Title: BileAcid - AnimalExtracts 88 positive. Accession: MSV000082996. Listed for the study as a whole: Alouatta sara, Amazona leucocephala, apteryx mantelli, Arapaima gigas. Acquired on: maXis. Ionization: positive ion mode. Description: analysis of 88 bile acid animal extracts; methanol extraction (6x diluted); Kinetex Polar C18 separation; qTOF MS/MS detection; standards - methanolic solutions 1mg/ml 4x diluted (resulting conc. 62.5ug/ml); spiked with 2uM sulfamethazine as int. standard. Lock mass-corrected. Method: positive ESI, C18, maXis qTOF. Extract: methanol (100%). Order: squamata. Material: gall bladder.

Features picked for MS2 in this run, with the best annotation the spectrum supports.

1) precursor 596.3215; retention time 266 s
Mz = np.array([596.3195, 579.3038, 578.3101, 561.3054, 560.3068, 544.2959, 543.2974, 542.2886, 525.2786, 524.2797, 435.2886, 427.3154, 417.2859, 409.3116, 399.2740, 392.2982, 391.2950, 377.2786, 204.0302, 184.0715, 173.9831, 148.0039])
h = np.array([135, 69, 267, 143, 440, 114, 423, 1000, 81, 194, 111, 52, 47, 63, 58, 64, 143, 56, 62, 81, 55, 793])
ion = ["C29H51NNaO8S+ (precursor)", "", "C29H49NNaO7S+ loss of H2O", "", "", "", "", "", "", "", "", "", "C22H41O7+", "", "C22H39O6+", "", "", "", "C5H11NNaO4S+", "", "C3H5NNaO4S+", "C2H7NNaO3S+"]
ID: CC(CCC(O)C(C)C(=O)NCCS(=O)(=O)O)C1CCC2C3C(O)CC4CC(O)CCC4(C)C3CC(O)C12C or a close isomer (C29H51NO8S, [M+Na]+).
Structure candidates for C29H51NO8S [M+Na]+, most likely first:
- CC(CCC(O)C(C)C(=O)NCCS(=O)(=O)O)C1CCC2C3C(O)CC4CC(O)CCC4(C)C3CC(O)C12C 0.21
- other 0.79

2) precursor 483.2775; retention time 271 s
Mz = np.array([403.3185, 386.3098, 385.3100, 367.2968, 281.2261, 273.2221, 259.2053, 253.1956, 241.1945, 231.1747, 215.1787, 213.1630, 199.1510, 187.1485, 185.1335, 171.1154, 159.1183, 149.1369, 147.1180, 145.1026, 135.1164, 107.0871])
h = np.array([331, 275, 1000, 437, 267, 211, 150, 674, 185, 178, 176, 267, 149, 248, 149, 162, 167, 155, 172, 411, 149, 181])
ion = ["C26H43O3+ loss of SO3", "", "C26H41O2+ loss of H2O4S", "", "C21H29+", "C19H29O+", "C18H27O+", "C19H25+", "C18H25+", "C16H23O+", "C16H23+", "C16H21+", "C12H23S+", "C14H19+", "", "", "", "", "", "", "C10H15+", ""]
ID: Ion C26H43O6S+, likely [M+H-2H2O]+ of C26H46O8S; structure open. Class: Steroids and steroid derivatives.

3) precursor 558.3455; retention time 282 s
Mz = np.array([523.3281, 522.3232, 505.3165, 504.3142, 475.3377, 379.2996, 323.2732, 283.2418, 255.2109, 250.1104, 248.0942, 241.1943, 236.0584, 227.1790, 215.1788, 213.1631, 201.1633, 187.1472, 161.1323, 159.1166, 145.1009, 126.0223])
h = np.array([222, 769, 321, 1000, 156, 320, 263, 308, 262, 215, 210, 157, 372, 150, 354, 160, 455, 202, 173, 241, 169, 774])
ion = ["", "C29H48NO5S+ loss of 2 H2O", "", "C29H46NO4S+ loss of 3 H2O", "", "C27H39O+", "", "C21H31+", "C19H27+", "C10H20NO4S+", "C10H18NO4S+", "C18H25+", "C8H14NO5S+", "C17H23+", "C16H23+", "C16H21+", "C15H21+", "C14H19+", "C12H17+", "C12H15+", "C11H13+", "C2H8NO3S+"]
ID: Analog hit: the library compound | CC(CCC(O)C(C)C(=O)NCCS(=O)(=O)O)C1CCC2C3C(O)CC4CC(O)CCC4(C)C3CC(O)C12C | [M+H-H2O]+ | delta +2.0157 | +H2. That gives C29H52NO7S+. Likely change: two more hydrogens (a reduced form). The link is tentative.

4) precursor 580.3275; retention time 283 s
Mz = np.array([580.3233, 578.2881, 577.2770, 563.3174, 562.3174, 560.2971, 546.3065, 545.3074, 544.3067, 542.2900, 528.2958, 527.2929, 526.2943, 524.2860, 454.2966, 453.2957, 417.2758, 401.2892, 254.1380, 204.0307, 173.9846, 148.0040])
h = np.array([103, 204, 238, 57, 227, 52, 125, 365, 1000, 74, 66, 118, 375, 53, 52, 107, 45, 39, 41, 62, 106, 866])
ion = ["C29H51NNaO7S+ (precursor)", "", "", "", "C29H49NNaO6S+ loss of H2O", "", "", "", "", "", "", "", "", "", "", "", "", "", "C13H20NO4+", "C5H11NNaO4S+", "C5H4NO4S+", "C2H7NNaO3S+"]
ID: Ion C29H51NNaO7S+, likely [M+Na]+ of C29H51NO7S; structure open. Class: Steroids and steroid derivatives.

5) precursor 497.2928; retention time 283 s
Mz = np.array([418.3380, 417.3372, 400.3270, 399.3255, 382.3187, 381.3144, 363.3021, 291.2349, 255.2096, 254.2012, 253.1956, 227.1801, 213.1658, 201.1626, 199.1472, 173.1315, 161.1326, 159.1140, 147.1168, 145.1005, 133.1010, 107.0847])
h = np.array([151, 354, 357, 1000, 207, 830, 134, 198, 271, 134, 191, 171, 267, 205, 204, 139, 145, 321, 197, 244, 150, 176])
ion = ["", "C27H45O3+ loss of SO3", "", "C27H43O2+ loss of H2O4S", "", "", "", "C16H35O2S+", "C19H27+", "", "C19H25+", "C17H23+", "", "", "C15H19+", "C13H17+", "C12H17+", "", "C11H15+", "C11H13+", "C10H13+", "C8H11+"]
ID: 5b-Cyprinol sulfate, CC(CCCC(CO)COS(=O)(=O)O)C1CCC2C3C(O)CC4CC(O)CCC4(C)C3CC(O)C12C or a close isomer (C27H48O8S, [M+H-2H2O]+).
Structure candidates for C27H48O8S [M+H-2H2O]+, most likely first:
- CC(CCCC(C)(O)COS(=O)(=O)O)C1CCC2C3C(O)CC4CC(O)CCC4(C)C3CC(O)C12C 0.07
- 5b-Cyprinol sulfate, CC(CCCC(CO)COS(=O)(=O)O)C1CCC2C3C(O)CC4CC(O)CCC4(C)C3CC(O)C12C 0.07
- other 0.86

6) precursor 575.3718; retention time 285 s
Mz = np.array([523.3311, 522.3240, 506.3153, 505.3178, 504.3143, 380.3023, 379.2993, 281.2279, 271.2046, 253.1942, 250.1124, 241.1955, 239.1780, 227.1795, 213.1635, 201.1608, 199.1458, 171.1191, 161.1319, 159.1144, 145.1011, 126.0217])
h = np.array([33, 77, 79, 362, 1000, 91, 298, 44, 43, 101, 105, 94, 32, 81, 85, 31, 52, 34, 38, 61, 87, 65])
ion = ["", "C29H48NO5S+ loss of 2 H2O + NH3", "C25H48NO7S+ loss of C4H7N", "", "C29H46NO4S+ loss of H9NO3", "", "", "", "C19H27O+", "C19H25+", "C13H18N2OS+•", "C18H25+", "", "C17H23+", "C16H21+", "", "", "", "", "", "C11H13+", "C2H8NO3S+"]
ID: Ion C29H55N2O7S+, likely [M+NH4]+ of C29H51NO7S; structure open.
Structure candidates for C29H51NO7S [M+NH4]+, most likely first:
- CC(CCCC(C)C1CCC2C3C(O)CC4CC(O)CCC4(C)C3CC(O)C12C)C(=O)NCCS(=O)(=O)O 0.47
- other 0.53

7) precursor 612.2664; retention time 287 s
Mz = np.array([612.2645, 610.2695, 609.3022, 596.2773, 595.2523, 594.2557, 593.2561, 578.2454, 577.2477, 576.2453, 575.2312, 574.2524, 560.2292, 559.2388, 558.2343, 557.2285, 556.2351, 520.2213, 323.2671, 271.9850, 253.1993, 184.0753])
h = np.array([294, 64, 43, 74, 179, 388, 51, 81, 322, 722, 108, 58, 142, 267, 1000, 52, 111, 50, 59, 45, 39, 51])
ion = ["C33H37F3N3O5+ (precursor)", "", "", "", "", "C33H35F3N3O4+ loss of H2O", "", "C32H34F2N3O5+ loss of CH3F", "", "C33H33F3N3O3+ loss of 2 H2O", "", "", "C33H31F3N2O3+•", "", "C33H31F3N3O2+ loss of 3 H2O", "", "", "", "", "", "", "C12H10NO+"]
ID: Best formula C33H36F3N3O5 as [M+H]+; not identified further.

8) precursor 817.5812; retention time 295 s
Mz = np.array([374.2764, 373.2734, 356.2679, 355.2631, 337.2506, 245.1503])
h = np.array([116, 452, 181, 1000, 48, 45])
ion = ["", "C24H37O3+", "", "C24H35O2+", "", ""]
ID: The ion is C48H81O10+. Class: Steroids and steroid derivatives.
Structure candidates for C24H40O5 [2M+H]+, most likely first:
- cholic acid, CC(CCC(=O)O)C1CCC2C3C(O)CC4CC(O)CCC4(C)C3CC(O)C12C 0.30
- other 0.70
